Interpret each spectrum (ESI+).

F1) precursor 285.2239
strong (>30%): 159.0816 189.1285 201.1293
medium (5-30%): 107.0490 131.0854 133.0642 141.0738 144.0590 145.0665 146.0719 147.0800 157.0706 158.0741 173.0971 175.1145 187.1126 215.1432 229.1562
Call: Composition C20H29O+; not identified further. Estimated probability 1.00. RT = 4.0 min

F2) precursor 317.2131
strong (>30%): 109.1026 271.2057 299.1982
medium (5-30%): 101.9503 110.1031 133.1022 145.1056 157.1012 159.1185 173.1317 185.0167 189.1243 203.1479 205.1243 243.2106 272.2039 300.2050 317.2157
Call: Composition C20H29O3+; not identified further. Estimated probability 0.92. RT = 4.0 min

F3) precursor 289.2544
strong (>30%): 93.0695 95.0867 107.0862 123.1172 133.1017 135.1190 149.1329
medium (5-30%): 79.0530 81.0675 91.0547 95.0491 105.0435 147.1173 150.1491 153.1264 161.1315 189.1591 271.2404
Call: Composition C20H33O+; not identified further. Estimated probability 1.00. RT = 4.6 min

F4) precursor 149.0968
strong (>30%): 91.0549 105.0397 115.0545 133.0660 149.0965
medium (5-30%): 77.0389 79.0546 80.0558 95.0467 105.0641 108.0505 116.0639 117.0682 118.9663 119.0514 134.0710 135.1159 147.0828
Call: Composition C10H13O+; not identified further. Estimated probability 0.99. RT = 4.7 min

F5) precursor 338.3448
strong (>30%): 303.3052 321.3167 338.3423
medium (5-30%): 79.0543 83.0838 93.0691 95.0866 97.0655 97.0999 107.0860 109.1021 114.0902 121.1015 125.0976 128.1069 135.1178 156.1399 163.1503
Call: Likely formula C22H43NO ([M+H]+, ion C22H44NO+). Likely class: Fatty Acyls. Estimated probability 0.95. RT = 5.3 min

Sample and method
Mass spectrometer: Maxis II HD Bruker q-TOF
Study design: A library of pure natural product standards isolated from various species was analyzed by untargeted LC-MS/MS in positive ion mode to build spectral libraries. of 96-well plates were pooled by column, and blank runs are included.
Sample metadata: run type: standard
Study: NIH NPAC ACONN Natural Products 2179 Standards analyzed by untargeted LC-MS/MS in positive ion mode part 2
